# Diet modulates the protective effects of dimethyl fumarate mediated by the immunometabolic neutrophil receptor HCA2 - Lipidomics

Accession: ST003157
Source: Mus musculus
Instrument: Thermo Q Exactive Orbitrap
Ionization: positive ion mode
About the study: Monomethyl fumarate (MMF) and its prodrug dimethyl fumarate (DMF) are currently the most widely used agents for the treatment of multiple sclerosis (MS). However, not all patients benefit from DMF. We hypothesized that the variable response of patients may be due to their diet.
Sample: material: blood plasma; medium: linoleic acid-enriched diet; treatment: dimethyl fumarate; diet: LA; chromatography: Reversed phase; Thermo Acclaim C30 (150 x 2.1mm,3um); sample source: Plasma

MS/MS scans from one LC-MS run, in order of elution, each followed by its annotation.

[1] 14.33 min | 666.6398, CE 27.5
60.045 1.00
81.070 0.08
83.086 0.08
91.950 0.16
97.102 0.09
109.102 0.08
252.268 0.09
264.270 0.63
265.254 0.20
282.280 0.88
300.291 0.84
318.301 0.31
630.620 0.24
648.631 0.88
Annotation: Ion C42H84NO4+, likely [M+H]+ of C42H83NO4; structure open. Confidence 0.97.
Annotated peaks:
- 60.045 C2H6NO+
- 81.070 C6H9+
- 83.086 C6H11+
- 97.102 C7H13+
- 109.102 C8H13+
- 252.268 C17H34N+
- 264.270 C18H34N+
- 265.254 C18H33O+
- 282.280 C18H36NO+
- 300.291 C18H38NO2+
- 318.301 C18H40NO3+
- 630.620 C42H80NO2+ (loss of 2 H2O)
- 648.631 C42H82NO3+ (loss of H2O)

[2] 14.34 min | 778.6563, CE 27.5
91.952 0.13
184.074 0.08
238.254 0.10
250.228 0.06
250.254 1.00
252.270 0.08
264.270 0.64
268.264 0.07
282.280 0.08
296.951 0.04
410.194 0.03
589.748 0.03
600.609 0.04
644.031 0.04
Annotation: Ion C47H88NO7+, likely [M+H-H2O]+ of C47H89NO8; structure open. Confidence 0.98.
Annotated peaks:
- 238.254 C16H32N+
- 250.254 C17H32N+
- 252.270 C17H34N+
- 264.270 C18H34N+
- 268.264 C17H34NO+
- 282.280 C18H36NO+
- 600.609 C41H78NO+

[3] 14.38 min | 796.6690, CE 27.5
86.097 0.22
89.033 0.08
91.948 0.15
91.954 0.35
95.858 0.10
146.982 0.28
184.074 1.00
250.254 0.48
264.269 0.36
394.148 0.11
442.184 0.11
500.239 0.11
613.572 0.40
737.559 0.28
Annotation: Fragments are those of a hexosylceramide. Mass fits HexCer 41:2;O2, C47H89NO8, as [M+H]+.
Annotated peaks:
- 250.254 C17H32N+
- 264.269 C18H34N+

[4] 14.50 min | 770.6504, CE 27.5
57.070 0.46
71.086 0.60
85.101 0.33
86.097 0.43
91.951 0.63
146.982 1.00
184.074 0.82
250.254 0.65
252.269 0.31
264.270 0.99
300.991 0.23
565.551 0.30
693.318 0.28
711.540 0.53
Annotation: [M+H]+ of HexCer 39:1;O2, C45H87NO8 (rule-based lipid annotation).
Annotated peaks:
- 57.070 C4H9+
- 71.086 C5H11+
- 85.101 C6H13+
- 250.254 C17H32N+
- 252.269 C17H34N+
- 264.270 C18H34N+

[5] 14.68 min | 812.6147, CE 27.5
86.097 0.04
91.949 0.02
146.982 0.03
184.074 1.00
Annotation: Ion C46H87NO8P+, likely [M+H]+ of C46H86NO8P; structure open. Likely class: Glycerophospholipids. Confidence 0.95.
Annotated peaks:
- 86.097 C5H12N+
- 184.074 C5H15NO4P+

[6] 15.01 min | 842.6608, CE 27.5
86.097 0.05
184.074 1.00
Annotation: Ion C48H93NO8P+, likely [M+H]+ of C48H92NO8P; structure open. Likely class: Glycerophospholipids. Confidence 1.00.
Annotated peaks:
- 86.097 C5H12N+
- 184.074 C5H15NO4P+

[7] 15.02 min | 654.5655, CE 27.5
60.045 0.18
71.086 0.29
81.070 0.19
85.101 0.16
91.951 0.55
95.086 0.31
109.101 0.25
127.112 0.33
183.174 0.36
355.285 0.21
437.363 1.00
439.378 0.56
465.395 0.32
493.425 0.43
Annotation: Ion formula C39H76NO6+; adduct and structure open. Likely class: Glycerolipids. Confidence 1.00.
Annotated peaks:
- 71.086 C5H11+
- 81.070 C6H9+
- 85.101 C6H13+
- 95.086 C7H11+
- 109.101 C8H13+
- 127.112 C8H15O+
- 183.174 C12H23O+
- 355.285 C21H39O4+
- 437.363 C27H49O4+
- 439.378 C27H51O4+
- 465.395 C29H53O4+
- 493.425 C31H57O4+

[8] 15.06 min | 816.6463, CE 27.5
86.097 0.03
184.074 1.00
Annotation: Ion C46H91NO8P+, likely [M+H]+ of C46H90NO8P; structure open. Likely class: Glycerophospholipids. Confidence 0.99.
Annotated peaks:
- 184.074 C5H15NO4P+

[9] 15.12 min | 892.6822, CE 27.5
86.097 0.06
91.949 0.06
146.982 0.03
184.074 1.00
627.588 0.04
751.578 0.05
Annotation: [M+H]+ of PC 44:5, C52H94NO8P. Confidence 0.92.
Annotated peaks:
- 86.097 C5H12N+
- 184.074 C5H15NO4P+
- 627.588 C39H80O3P+

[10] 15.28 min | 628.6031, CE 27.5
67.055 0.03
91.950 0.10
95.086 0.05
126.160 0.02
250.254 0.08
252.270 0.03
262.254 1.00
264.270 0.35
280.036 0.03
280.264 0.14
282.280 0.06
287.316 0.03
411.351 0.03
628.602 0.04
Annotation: Fragments are those of a ceramide. Mass fits Cer 42:3;O2, C42H79NO3, as [M+H-H2O]+.
Annotated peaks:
- 95.086 C7H11+
- 250.254 C17H32N+
- 262.254 C18H32N+
- 264.270 C18H34N+
- 280.264 C18H34NO+
- 282.280 C18H36NO+
- 628.602 C42H78NO2+ precursor

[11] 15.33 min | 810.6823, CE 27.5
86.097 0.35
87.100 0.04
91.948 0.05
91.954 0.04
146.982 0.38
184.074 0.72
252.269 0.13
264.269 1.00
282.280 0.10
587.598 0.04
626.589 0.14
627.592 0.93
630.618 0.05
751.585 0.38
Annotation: Head-group and chain ions give hexosylceramide: HexCer 18:1;O2/24:1, C48H91NO8, [M+H]+.
Annotated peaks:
- 252.269 C17H34N+
- 264.269 C18H34N+
- 282.280 C18H36NO+
- 627.592 C39H79O5+
- 630.618 C42H80NO2+

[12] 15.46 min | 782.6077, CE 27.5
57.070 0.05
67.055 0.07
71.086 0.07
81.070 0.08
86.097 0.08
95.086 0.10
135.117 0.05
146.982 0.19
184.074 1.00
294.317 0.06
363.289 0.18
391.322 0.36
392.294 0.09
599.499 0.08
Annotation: Ion formula C45H85NO7P+; adduct and structure open. Likely class: Glycerophospholipids. Confidence 0.97.
Annotated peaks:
- 57.070 C4H9+
- 67.055 C5H7+
- 71.086 C5H11+
- 81.070 C6H9+
- 86.097 C5H12N+
- 95.086 C7H11+
- 135.117 C10H15+
- 184.074 C5H15NO4P+
- 294.317 C20H40N+
- 363.289 C23H39O3+
- 391.322 C25H43O3+

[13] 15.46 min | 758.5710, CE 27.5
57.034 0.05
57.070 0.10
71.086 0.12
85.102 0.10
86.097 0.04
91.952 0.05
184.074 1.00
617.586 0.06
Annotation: [M+H]+ of PC 34:2, C42H80NO8P. Confidence 0.98.
Annotated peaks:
- 57.034 C3H5O+
- 57.070 C4H9+
- 71.086 C5H11+
- 85.102 C6H13+
- 86.097 C5H12N+
- 184.074 C5H15NO4P+

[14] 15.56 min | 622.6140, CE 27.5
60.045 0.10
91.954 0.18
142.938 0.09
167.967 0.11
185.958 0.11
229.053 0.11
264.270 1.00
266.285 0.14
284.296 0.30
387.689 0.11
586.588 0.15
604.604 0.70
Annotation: Ion C40H80NO3+, likely [M+H]+ of C40H79NO3; structure open. Likely class: Sphingolipids. Confidence 0.96.
Annotated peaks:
- 60.045 C2H6NO+
- 264.270 C18H34N+
- 266.285 C18H36N+
- 284.296 C18H38NO+
- 604.604 C40H78NO2+ (loss of H2O)

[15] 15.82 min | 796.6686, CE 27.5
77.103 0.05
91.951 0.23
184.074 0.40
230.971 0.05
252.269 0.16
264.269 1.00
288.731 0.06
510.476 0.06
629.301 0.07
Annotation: hexosylceramide; HexCer 18:1;O2/23:1; C47H89NO8; [M+H]+.
Annotated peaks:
- 252.269 C17H34N+
- 264.269 C18H34N+

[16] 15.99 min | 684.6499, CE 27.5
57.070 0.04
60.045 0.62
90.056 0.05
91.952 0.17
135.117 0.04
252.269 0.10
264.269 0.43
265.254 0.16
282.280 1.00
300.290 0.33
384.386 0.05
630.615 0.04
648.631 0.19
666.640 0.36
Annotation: Ion formula C42H86NO5+; adduct and structure open. Likely class: Sphingolipids. Confidence 1.00.
Annotated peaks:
- 57.070 C4H9+
- 60.045 C2H6NO+
- 90.056 C3H8NO2+
- 135.117 C10H15+
- 252.269 C17H34N+
- 264.269 C18H34N+
- 265.254 C18H33O+
- 282.280 C18H36NO+
- 300.290 C18H38NO2+
- 384.386 C24H50NO2+
- 630.615 C42H80NO2+ (loss of 3 H2O)
- 648.631 C42H82NO3+ (loss of 2 H2O)
- 666.640 C42H84NO4+ (loss of H2O)

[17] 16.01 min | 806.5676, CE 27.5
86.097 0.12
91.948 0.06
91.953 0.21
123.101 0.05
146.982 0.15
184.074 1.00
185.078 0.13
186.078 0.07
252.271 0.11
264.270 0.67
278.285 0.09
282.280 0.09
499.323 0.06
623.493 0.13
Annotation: Ion C46H81NO8P+, likely [M+H]+ of C46H80NO8P; structure open. Likely class: Glycerophospholipids. Confidence 0.91.
Annotated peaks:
- 86.097 C5H12N+
- 184.074 C5H15NO4P+
- 252.271 C17H34N+
- 264.270 C18H34N+
- 278.285 C19H36N+
- 282.280 C18H36NO+

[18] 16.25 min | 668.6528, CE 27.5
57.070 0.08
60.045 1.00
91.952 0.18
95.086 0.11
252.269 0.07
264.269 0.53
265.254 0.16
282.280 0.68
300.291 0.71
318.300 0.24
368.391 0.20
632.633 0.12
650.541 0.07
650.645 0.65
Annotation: Ion C42H86NO4+, likely [M+H]+ of C42H85NO4; structure open. Likely class: Sphingolipids. Confidence 0.95.
Annotated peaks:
- 57.070 C4H9+
- 60.045 C2H6NO+
- 95.086 C7H11+
- 252.269 C17H34N+
- 264.269 C18H34N+
- 265.254 C18H33O+
- 282.280 C18H36NO+
- 300.291 C18H38NO2+
- 318.300 C18H40NO3+
- 368.391 C24H50NO+
- 632.633 C42H82NO2+ (loss of 2 H2O)
- 650.645 C42H84NO3+ (loss of H2O)

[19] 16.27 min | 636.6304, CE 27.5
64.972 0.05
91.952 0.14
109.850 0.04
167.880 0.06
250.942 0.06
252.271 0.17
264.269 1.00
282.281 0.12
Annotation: Head-group and chain ions give ceramide: Cer 18:1;O2/23:0, C41H81NO3, [M+H]+. Double-bond positions are not determined.
Annotated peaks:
- 252.271 C17H34N+
- 264.269 C18H34N+
- 282.281 C18H36NO+

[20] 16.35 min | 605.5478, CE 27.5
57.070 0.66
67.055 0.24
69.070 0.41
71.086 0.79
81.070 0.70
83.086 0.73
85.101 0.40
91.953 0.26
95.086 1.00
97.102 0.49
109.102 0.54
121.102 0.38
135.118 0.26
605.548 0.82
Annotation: Ion C39H73O4+, likely [M+H-H2O]+ of C39H74O5; structure open. Likely class: Glycerolipids. Confidence 0.93.
Annotated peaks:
- 57.070 C4H9+
- 67.055 C5H7+
- 69.070 C5H9+
- 71.086 C5H11+
- 81.070 C6H9+
- 83.086 C6H11+
- 85.101 C6H13+
- 95.086 C7H11+
- 97.102 C7H13+
- 109.102 C8H13+
- 121.102 C9H13+
- 135.118 C10H15+
- 605.548 C39H73O4+ precursor

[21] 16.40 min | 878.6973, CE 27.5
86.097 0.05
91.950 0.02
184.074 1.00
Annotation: [M+H]+ of PC O-44:5, C52H96NO7P. Confidence 0.97.
Annotated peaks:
- 86.097 C5H12N+
- 184.074 C5H15NO4P+

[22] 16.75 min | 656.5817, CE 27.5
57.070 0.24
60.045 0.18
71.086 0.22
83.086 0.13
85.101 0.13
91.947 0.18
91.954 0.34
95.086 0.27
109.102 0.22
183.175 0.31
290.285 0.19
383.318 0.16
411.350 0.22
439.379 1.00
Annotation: Ion formula C39H78NO6+; adduct and structure open. Likely class: Glycerolipids. Confidence 0.98.
Annotated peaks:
- 57.070 C4H9+
- 71.086 C5H11+
- 83.086 C6H11+
- 85.101 C6H13+
- 95.086 C7H11+
- 109.102 C8H13+
- 183.175 C12H23O+
- 290.285 C20H36N+
- 383.318 C23H43O4+
- 411.350 C25H47O4+
- 439.379 C27H51O4+

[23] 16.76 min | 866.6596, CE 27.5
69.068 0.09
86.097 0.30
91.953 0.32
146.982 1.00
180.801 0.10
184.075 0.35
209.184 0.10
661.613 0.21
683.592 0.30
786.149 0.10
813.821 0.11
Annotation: [M+Na]+ of PC 40:1, C48H94NO8P. Confidence 0.93.
Annotated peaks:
- 86.097 C5H12N+
- 146.982 C2H5NaO4P+

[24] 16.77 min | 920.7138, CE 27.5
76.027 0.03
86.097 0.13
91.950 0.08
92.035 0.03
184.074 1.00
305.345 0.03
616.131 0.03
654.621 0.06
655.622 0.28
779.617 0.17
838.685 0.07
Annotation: Lipid: PC 46:5 (C54H98NO8P, [M+H]+).
Annotated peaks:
- 86.097 C5H12N+
- 184.074 C5H15NO4P+
- 654.621 C44H80NO2+
- 838.685 C53H93NO4P+ (loss of CH6O4)

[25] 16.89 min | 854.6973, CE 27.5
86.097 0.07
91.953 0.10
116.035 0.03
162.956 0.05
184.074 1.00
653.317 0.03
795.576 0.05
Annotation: Lipid: PC O-42:3 (C50H96NO7P, [M+H]+).
Annotated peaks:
- 86.097 C5H12N+
- 184.074 C5H15NO4P+

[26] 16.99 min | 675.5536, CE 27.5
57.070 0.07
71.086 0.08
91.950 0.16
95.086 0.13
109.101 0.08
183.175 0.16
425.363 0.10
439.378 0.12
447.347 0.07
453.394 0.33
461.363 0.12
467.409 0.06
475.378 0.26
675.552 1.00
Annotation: Ion formula probably C40H76NaO6+.
Annotated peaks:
- 57.070 C4H9+
- 71.086 C5H11+
- 95.086 C7H11+
- 109.101 C8H13+
- 183.175 C12H23O+
- 447.347 C26H48NaO4+
- 461.363 C27H50NaO4+
- 475.378 C28H52NaO4+
- 675.552 C40H76NaO6+ precursor

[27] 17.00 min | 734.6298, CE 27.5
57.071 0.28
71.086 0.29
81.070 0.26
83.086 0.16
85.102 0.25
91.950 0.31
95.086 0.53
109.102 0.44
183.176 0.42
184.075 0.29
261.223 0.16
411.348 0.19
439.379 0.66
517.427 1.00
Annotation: Ion formula C45H84NO6+; adduct and structure open. Likely class: Glycerolipids. Confidence 1.00.
Annotated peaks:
- 57.071 C4H9+
- 71.086 C5H11+
- 81.070 C6H9+
- 83.086 C6H11+
- 85.102 C6H13+
- 95.086 C7H11+
- 109.102 C8H13+
- 183.176 C12H23O+
- 184.075 C12H10NO+
- 261.223 C18H29O+
- 411.348 C25H47O4+
- 439.379 C27H51O4+
- 517.427 C33H57O4+

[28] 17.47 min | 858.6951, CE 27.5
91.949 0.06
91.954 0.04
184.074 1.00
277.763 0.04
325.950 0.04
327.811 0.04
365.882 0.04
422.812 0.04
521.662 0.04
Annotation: phosphatidylcholine; PC 41:1; C49H96NO8P; [M+H]+.
Annotated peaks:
- 184.074 C5H15NO4P+

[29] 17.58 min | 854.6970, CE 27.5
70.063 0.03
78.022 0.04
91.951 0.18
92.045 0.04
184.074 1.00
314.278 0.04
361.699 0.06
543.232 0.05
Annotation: ether phosphatidylcholine; PC O-42:3; C50H96NO7P; [M+H]+.
Annotated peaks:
- 184.074 C5H15NO4P+

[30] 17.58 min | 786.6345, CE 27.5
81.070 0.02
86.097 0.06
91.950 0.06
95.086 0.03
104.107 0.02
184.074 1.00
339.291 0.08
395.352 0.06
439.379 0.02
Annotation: Ion C45H89NO7P+, likely [M+H]+ of C45H88NO7P; structure open. Confidence 0.93.
Annotated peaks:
- 86.097 C5H12N+
- 184.074 C5H15NO4P+
- 339.291 C21H39O3+
- 395.352 C25H47O3+

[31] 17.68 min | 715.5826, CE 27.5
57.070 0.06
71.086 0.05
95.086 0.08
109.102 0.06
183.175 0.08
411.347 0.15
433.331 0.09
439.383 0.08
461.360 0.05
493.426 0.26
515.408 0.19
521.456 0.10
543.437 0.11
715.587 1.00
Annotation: Ion C43H80NaO6+, likely [M+Na]+ of C43H80O6; structure open. Likely class: Glycerolipids. Confidence 0.96.
Annotated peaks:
- 57.070 C4H9+
- 71.086 C5H11+
- 95.086 C7H11+
- 109.102 C8H13+
- 183.175 C12H23O+
- 439.383 C27H51O4+
- 461.360 C27H50NaO4+
- 515.408 C31H56NaO4+
- 543.437 C33H60NaO4+
- 715.587 C43H80NaO6+ precursor

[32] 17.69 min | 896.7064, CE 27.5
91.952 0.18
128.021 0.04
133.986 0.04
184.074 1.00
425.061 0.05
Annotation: PC 44:3, C52H98NO8P, [M+H]+; phosphatidylcholine by its class-specific fragments.
Annotated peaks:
- 184.074 C5H15NO4P+

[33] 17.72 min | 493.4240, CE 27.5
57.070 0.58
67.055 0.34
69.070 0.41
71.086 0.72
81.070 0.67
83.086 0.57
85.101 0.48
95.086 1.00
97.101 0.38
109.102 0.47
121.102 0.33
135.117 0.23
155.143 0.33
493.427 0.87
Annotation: Ion formula C31H57O4+; adduct and structure open. Likely class: Glycerolipids. Confidence 1.00.
Annotated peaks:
- 57.070 C4H9+
- 67.055 C5H7+
- 69.070 C5H9+
- 71.086 C5H11+
- 81.070 C6H9+
- 83.086 C6H11+
- 85.101 C6H13+
- 95.086 C7H11+
- 97.101 C7H13+
- 109.102 C8H13+
- 121.102 C9H13+
- 135.117 C10H15+
- 155.143 C10H19O+
- 493.427 C31H57O4+ precursor
